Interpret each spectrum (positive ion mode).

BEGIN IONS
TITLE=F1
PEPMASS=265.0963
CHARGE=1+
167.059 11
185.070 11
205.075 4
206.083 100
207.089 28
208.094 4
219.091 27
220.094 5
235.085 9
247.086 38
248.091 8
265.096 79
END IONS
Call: Composition C16H13N2O2+; not identified further. Estimated probability 1.00. tR 4.0 min.
Assigned peaks: 265.096 C16H13N2O2+ (precursor) | 247.086 C16H11N2O+ (loss of H2O) | 235.085 C15H11N2O+ (loss of CH2O) | 219.091 C15H11N2+ (loss of CH2O2) | 206.083 C14H10N2+• | 205.075 C14H9N2+ (loss of C2H4O2) | 185.070 C11H9N2O+ (loss of C5H4O) | 167.059 C11H7N2+ (loss of C5H6O2)

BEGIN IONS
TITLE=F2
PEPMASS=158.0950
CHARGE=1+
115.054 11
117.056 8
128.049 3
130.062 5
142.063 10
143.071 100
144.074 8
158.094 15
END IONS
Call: Composition C11H12N+; not identified further. May be an in-source fragment. Estimated probability 1.00. tR 3.1 min.
Assigned peaks: 158.094 C11H12N+ (precursor) | 143.071 C10H9N+• | 142.063 C10H8N+ (loss of CH4) | 115.054 C9H7+ (loss of C2H5N)

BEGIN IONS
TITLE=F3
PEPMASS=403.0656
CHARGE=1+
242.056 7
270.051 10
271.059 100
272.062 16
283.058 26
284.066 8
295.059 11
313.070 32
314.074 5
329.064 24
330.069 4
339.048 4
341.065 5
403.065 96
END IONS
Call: Ion C19H15O10+, likely [M+H]+ of C19H14O10; structure open. Class: Isoflavonoids. Estimated probability 0.96. tR 4.0 min.
Assigned peaks: 403.065 C19H15O10+ (precursor) | 341.065 C18H13O7+ (loss of CH2O3) | 329.064 C17H13O7+ (loss of C2H2O3) | 313.070 C17H13O6+ (loss of C2H2O4) | 295.059 C17H11O5+ | 283.058 C16H11O5+ | 271.059 C15H11O5+
Possible structures for C19H14O10 [M+H]+ (probability): Shoyuflavone B, O=C(O)C(O)C(Oc1cc(O)c2c(=O)c(-c3ccc(O)cc3)coc2c1)C(=O)O 0.51 | O=C(O)C(O)C(Oc1cc(O)c2c(=O)cc(-c3ccc(O)cc3)oc2c1)C(=O)O 0.05 | something else 0.44

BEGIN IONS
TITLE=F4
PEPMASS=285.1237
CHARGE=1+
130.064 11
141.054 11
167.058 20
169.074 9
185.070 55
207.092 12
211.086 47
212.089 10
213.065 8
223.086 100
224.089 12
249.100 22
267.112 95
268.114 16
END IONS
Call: Ion C16H17N2O3+, likely [M+H]+ of C16H16N2O3; structure open. Class: Harmala alkaloids. Estimated probability 0.98. tR 3.8 min.
Assigned peaks: 267.112 C16H15N2O2+ (loss of H2O) | 249.100 C16H13N2O+ (loss of 2 H2O) | 223.086 C14H11N2O+ (loss of C2H6O2) | 213.065 C12H9N2O2+ (loss of C4H8O) | 211.086 C13H11N2O+ (loss of C3H6O2) | 185.070 C11H9N2O+ | 169.074 C11H9N2+ | 167.058 C11H7N2+ | 141.054 C7H9O3+ | 130.064 C9H8N+
Possible structures for C16H16N2O3 [M+H]+ (probability): Fusarindole D, O=C(CCC(O)CO)c1nccc2c1[nH]c1ccccc12 0.18 | CC(O)C(O)CC(=O)c1nccc2c1[nH]c1ccccc12 (in silico) 0.13 | Fusarindole E, O=C(c1nccc2c1[nH]c1ccccc12)C(O)CCCO 0.06 | something else 0.63

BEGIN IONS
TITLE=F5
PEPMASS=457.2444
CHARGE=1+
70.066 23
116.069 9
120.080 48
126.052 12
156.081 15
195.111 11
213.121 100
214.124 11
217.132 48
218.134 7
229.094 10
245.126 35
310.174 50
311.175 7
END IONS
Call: Ion C24H33N4O5+, likely [M+H]+ of C24H32N4O5; structure open. Class: Polypeptides. Estimated probability 0.97. tR 3.3 min.
Assigned peaks: 310.174 C15H24N3O4+ | 245.126 C14H17N2O2+ | 229.094 C13H13N2O2+ | 217.132 C13H17N2O+ | 213.121 C10H17N2O3+ | 195.111 C10H15N2O2+ | 156.081 C11H10N+ | 126.052 C4H6N4O+• | 120.080 C8H10N+ | 116.069 C5H10NO2+
Possible structures for C24H32N4O5 [M+H]+ (probability): NC(Cc1ccccc1)C(=O)N1CCCC1C(=O)N1CCCC1C(=O)N1CCCC1C(=O)O (in silico) 0.22 | something else 0.78

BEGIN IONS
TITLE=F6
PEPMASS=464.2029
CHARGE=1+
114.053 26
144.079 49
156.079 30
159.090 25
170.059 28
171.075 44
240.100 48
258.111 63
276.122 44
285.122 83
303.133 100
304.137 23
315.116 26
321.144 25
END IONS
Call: Ion C22H30N3O8+, likely [M+H]+ of C22H29N3O8; structure open. Estimated probability 0.91. tR 3.3 min.
Assigned peaks: 321.144 C16H21N2O5+ | 315.116 C13H19N2O7+ | 303.133 C16H19N2O4+ | 285.122 C16H17N2O3+ | 276.122 C15H18NO4+ | 258.111 C15H16NO3+ | 240.100 C15H14NO2+ | 171.075 C7H11N2O3+ | 170.059 C11H8NO+ | 159.090 C10H11N2+ | 156.079 C11H10N+ | 144.079 C10H10N+ | 114.053 C5H8NO2+
Possible structures for C22H29N3O8 [M+H]+ (probability): O=C(CNC(Cc1c[nH]c2ccccc12)C(=O)N1CCCC1C(=O)O)C(O)C(O)C(O)CO (in silico) 0.08 | NC(Cc1cn(C2OC(CO)C(O)C(O)C2O)c2ccccc12)C(=O)N1CCCC1C(=O)O (in silico) 0.03 | something else 0.89

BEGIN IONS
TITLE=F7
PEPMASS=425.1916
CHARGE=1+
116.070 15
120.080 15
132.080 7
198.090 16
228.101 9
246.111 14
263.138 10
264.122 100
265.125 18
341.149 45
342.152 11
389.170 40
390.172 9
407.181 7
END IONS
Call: Ion C20H29N2O8+, likely [M+H]+ of C20H28N2O8; structure open. Estimated probability 0.99. tR 3.1 min.
Assigned peaks: 389.170 C20H25N2O6+ (loss of 2 H2O) | 341.149 C19H21N2O4+ (loss of CH8O4) | 264.122 C14H18NO4+ | 263.138 C14H19N2O3+ | 246.111 C14H16NO3+ | 228.101 C14H14NO2+ | 198.090 C13H12NO+ | 132.080 C9H10N+ | 120.080 C8H10N+ | 116.070 C5H10NO2+
Possible structures for C20H28N2O8 [M+H]+ (probability): O=C(CNC(Cc1ccccc1)C(=O)N1CCCC1C(=O)O)C(O)C(O)C(O)CO (in silico) 0.19 | O=C(O)C1CCCN1C(=O)C(Cc1ccccc1)NCC1(O)OC(CO)C(O)C1O (in silico) 0.04 | something else 0.77

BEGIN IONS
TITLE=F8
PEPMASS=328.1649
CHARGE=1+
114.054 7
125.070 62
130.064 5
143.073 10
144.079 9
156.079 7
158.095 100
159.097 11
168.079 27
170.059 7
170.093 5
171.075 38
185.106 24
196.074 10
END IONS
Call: Ion C18H22N3O3+, likely [M+H]+ of C18H21N3O3; structure open. Class: Harmala alkaloids. Estimated probability 1.00. tR 3.6 min.
Assigned peaks: 196.074 C13H10NO+ | 185.106 C12H13N2+ | 171.075 C7H11N2O3+ | 170.059 C11H8NO+ | 168.079 C12H10N+ | 158.095 C11H12N+ | 156.079 C11H10N+ | 144.079 C10H10N+ | 143.073 C10H9N+• | 130.064 C9H8N+ | 125.070 C6H9N2O+ | 114.054 C5H8NO2+
Possible structures for C18H21N3O3 [M+H]+ (probability): CC1NC(C(=O)N2CCCC2C(=O)O)Cc2c1[nH]c1ccccc21 (in silico) 0.17 | something else 0.83

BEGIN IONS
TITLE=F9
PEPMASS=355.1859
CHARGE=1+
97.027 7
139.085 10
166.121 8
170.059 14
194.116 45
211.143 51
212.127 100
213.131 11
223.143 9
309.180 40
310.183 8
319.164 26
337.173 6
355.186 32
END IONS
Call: Composition C17H27N2O6+; not identified further. Estimated probability 0.95. tR 3.5 min.
Assigned peaks: 355.186 C17H27N2O6+ (precursor) | 337.173 C17H25N2O5+ (loss of H2O) | 319.164 C17H23N2O4+ (loss of 2 H2O) | 309.180 C16H25N2O4+ (loss of CH2O2) | 223.143 C12H19N2O2+ | 212.127 C11H18NO3+ | 211.143 C11H19N2O2+ | 194.116 C11H16NO2+ | 170.059 C11H8NO+ | 166.121 C10H16NO+ | 139.085 C7H11N2O+ | 97.027 C5H5O2+
Possible structures for C17H26N2O6 [M+H]+ (probability): CC(C)CC1C(=O)N2CCCC2C2(O)OC(C(=O)O)(C(C)C)C(=O)N12 0.14 | O=C(O)CC=CCC(=O)NCCCCCNC(=O)CC=CCC(=O)O (in silico) 0.03 | something else 0.83

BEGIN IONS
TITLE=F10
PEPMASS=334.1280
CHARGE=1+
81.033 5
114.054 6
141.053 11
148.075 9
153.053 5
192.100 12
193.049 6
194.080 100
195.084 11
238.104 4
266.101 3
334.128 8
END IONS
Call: Ion C17H20NO6+, likely [M+H]+ of C17H19NO6; structure open. Estimated probability 0.90. tR 3.5 min.
Assigned peaks: 334.128 C17H20NO6+ (precursor) | 194.080 C10H12NO3+ | 193.049 C10H9O4+ | 192.100 C11H14NO2+ | 153.053 C8H9O3+ | 148.075 C9H10NO+ | 141.053 C7H9O3+ | 114.054 C5H8NO2+ | 81.033 C5H5O+

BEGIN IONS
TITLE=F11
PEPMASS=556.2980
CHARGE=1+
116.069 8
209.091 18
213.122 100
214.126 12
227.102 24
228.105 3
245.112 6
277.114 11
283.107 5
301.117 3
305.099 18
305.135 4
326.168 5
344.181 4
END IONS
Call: Ion C25H42N5O9+, likely [M+H]+ of C25H41N5O9; structure open. Estimated probability 0.96. tR 3.2 min.
Assigned peaks: 326.168 C15H24N3O5+ | 283.107 C16H15N2O3+ | 245.112 C10H17N2O5+ | 227.102 C10H15N2O4+ | 213.122 C10H17N2O3+ | 209.091 C10H13N2O3+ | 116.069 C5H10NO2+
Possible structures for C25H41N5O9 [M+H]+ (probability): CC(=O)NC(C(=O)NC(C(=O)NC(C(=O)N1CCCC1C(=O)N1CCCC1C(=O)O)C(C)C)C(C)O)C(C)O (in silico) 0.21 | something else 0.79

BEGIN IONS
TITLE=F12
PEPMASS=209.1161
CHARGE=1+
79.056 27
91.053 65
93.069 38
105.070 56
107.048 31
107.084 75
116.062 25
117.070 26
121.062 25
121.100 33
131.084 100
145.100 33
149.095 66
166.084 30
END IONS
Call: Composition C12H17O3+; not identified further. Estimated probability 1.00. tR 3.3 min.
Assigned peaks: 149.095 C10H13O+ (loss of C2H4O2) | 145.100 C11H13+ (loss of CH2O2 + H2O) | 131.084 C10H11+ (loss of C2H6O3) | 121.100 C9H13+ (loss of C3H4O3) | 117.070 C9H9+ (loss of C3H8O3) | 116.062 C9H8+• | 107.084 C8H11+ | 107.048 C7H7O+ | 105.070 C8H9+ | 93.069 C7H9+ | 91.053 C7H7+

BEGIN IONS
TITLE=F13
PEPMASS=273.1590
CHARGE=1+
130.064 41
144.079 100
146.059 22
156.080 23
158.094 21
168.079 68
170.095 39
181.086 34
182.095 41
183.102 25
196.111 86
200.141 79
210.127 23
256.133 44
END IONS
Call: Ion C16H21N2O2+, likely [M+H]+ of C16H20N2O2; structure open. Estimated probability 0.98. tR 3.9 min.
Assigned peaks: 256.133 C16H18NO2+ (loss of NH3) | 210.127 C15H16N+ (loss of CH5NO2) | 200.141 C14H18N+ (loss of C2H3NO2) | 196.111 C14H14N+ (loss of C2H7NO2) | 183.102 C13H13N+• | 182.095 C13H12N+ (loss of C3H9NO2) | 181.086 C13H11N+• | 170.095 C12H12N+ | 168.079 C12H10N+ | 158.094 C11H12N+ | 156.080 C11H10N+ | 146.059 C9H8NO+ | 144.079 C10H10N+ | 130.064 C9H8N+
Possible structures for C16H20N2O2 [M+H]+ (probability): CC(C)CC1NC(C(=O)O)Cc2c1[nH]c1ccccc21 0.25 | CCCCC1NC(C(=O)O)Cc2c1[nH]c1ccccc21 0.06 | CC(C)=CCc1[nH]c2ccccc2c1CC(N)C(=O)O 0.04 | something else 0.65

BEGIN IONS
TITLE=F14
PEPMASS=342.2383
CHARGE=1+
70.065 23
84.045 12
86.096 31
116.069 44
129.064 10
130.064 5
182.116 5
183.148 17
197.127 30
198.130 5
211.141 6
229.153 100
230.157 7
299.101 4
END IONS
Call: Ion C17H32N3O4+, likely [M+H]+ of C17H31N3O4; structure open. Estimated probability 0.95. tR 3.6 min.
Assigned peaks: 229.153 C11H21N2O3+ | 211.141 C11H19N2O2+ | 197.127 C10H17N2O2+ | 183.148 C10H19N2O+ | 182.116 C10H16NO2+ | 130.064 C9H8N+ | 129.064 C5H9N2O2+ | 116.069 C5H10NO2+ | 86.096 C5H12N+ | 70.065 C4H8N+

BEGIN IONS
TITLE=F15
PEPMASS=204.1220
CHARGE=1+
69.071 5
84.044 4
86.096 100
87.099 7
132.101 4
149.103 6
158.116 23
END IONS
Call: Composition C9H18NO4+; not identified further. Class: Carboxylic acids and derivatives. Estimated probability 1.00. tR 3.4 min.
Assigned peaks: 158.116 C8H16NO2+ (loss of CH2O2) | 132.101 C6H14NO2+ (loss of C3H4O2) | 86.096 C5H12N+

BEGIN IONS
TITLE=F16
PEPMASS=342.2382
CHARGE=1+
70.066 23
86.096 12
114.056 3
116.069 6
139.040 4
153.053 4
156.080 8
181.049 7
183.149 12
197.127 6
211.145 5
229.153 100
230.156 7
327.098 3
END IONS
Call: diprotin A, CCC(C)C(N)C(=O)N1CCCC1C(=O)NC(C(=O)O)C(C)CC or a close isomer (C17H31N3O4, [M+H]+). Class: Carboxylic acids and derivatives. Estimated probability 0.93. tR 3.6 min.
Assigned peaks: 229.153 C11H21N2O3+ | 197.127 C10H17N2O2+ | 183.149 C10H19N2O+ | 181.049 C9H9O4+ | 156.080 C11H10N+ | 153.053 C8H9O3+ | 116.069 C5H10NO2+ | 86.096 C5H12N+ | 70.066 C4H8N+
Possible structures for C17H31N3O4 [M+H]+ (probability): diprotin A, CCC(C)C(N)C(=O)N1CCCC1C(=O)NC(C(=O)O)C(C)CC 0.14 | Leu-Pro-Ile, CCC(C)C(NC(=O)C1CCCN1C(=O)C(N)CC(C)C)C(=O)O 0.04 | Ile-Pro-Leu, CCC(C)C(N)C(=O)N1CCCC1C(=O)NC(CC(C)C)C(=O)O 0.04 | something else 0.78

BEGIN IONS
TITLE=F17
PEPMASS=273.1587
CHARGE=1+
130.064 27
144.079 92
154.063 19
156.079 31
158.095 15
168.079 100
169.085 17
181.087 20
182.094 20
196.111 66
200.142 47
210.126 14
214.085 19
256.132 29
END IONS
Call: Ion C16H21N2O2+, likely [M+H]+ of C16H20N2O2; structure open. Estimated probability 0.99. tR 3.9 min.
Assigned peaks: 256.132 C16H18NO2+ (loss of NH3) | 214.085 C13H12NO2+ (loss of C3H9N) | 210.126 C15H16N+ (loss of CH5NO2) | 200.142 C14H18N+ (loss of C2H3NO2) | 196.111 C14H14N+ (loss of C2H7NO2) | 182.094 C13H12N+ (loss of C3H9NO2) | 181.087 C13H11N+• | 168.079 C12H10N+ | 158.095 C11H12N+ | 156.079 C11H10N+ | 154.063 C11H8N+ | 144.079 C10H10N+ | 130.064 C9H8N+
Possible structures for C16H20N2O2 [M+H]+ (probability): CC(C)CC1NC(C(=O)O)Cc2c1[nH]c1ccccc21 0.25 | CCCCC1NC(C(=O)O)Cc2c1[nH]c1ccccc21 0.06 | CC(C)=CCc1[nH]c2ccccc2c1CC(N)C(=O)O 0.04 | something else 0.65

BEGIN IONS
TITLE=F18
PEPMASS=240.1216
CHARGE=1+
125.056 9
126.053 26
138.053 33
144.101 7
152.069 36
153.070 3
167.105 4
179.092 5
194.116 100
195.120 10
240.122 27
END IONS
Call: Ion C12H18NO4+, likely [M+H]+ of C12H17NO4; structure open. Class: Carboxylic acids and derivatives. Estimated probability 0.95. tR 3.1 min.
Assigned peaks: 240.122 C12H18NO4+ (precursor) | 194.116 C11H16NO2+ (loss of CH2O2) | 167.105 C10H15O2+ (loss of C2H3NO2) | 152.069 C8H10NO2+ (loss of C4H8O2) | 144.101 C7H14NO2+ (loss of C5H4O2) | 138.053 C7H8NO2+ | 126.053 C6H8NO2+
Possible structures for C12H17NO4 [M+H]+ (probability): Cc1c(O)c(=O)ccn1C(CC(C)C)C(=O)O 0.14 | Cc1cc(O)cc(=O)n1C(CC(C)C)C(=O)O 0.10 | CCC(C)C(C(=O)O)n1ccc(=O)c(O)c1C 0.04 | something else 0.72

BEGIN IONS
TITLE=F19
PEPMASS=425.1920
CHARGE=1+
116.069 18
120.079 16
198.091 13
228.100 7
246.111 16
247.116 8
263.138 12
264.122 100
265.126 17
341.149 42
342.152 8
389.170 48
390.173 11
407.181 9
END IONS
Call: Ion C20H29N2O8+, likely [M+H]+ of C20H28N2O8; structure open. Class: Carboxylic acids and derivatives. Estimated probability 0.99. tR 3.1 min.
Assigned peaks: 389.170 C20H25N2O6+ (loss of 2 H2O) | 341.149 C19H21N2O4+ (loss of CH8O4) | 264.122 C14H18NO4+ | 263.138 C14H19N2O3+ | 247.116 C11H19O6+ | 246.111 C14H16NO3+ | 228.100 C14H14NO2+ | 198.091 C13H12NO+ | 120.079 C8H10N+ | 116.069 C5H10NO2+
Possible structures for C20H28N2O8 [M+H]+ (probability): O=C(CNC(Cc1ccccc1)C(=O)N1CCCC1C(=O)O)C(O)C(O)C(O)CO (in silico) 0.19 | O=C(O)C1CCCN1C(=O)C(Cc1ccccc1)NCC1(O)OC(CO)C(O)C1O (in silico) 0.04 | something else 0.77

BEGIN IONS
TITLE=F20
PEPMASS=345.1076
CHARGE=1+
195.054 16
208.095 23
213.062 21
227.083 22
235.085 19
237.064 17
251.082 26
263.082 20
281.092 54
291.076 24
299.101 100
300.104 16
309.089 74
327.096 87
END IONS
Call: Ion C17H17N2O6+, likely [M+H]+ of C17H16N2O6; structure open. Class: Harmala alkaloids. Estimated probability 0.96. tR 3.8 min.
Assigned peaks: 327.096 C17H15N2O5+ (loss of H2O) | 299.101 C16H15N2O4+ (loss of CH2O2) | 281.092 C16H13N2O3+ (loss of CH2O2 + H2O) | 237.064 C14H9N2O2+ | 235.085 C15H11N2O+ | 213.062 C9H11NO5+• | 208.095 C11H14NO3+ | 195.054 C12H7N2O+

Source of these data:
Source given for the study: food metagenome
Instrument: maXis
Sample metadata: method: C18 reverse phase UHPLC, ESI positive, Bruker maXis impact HD; extract: ethanol-water (9:1); food category: food_source_plant; material: Soy_sauce; setting: liquid
Project: GFOP - Food - Beverage - Data set 1
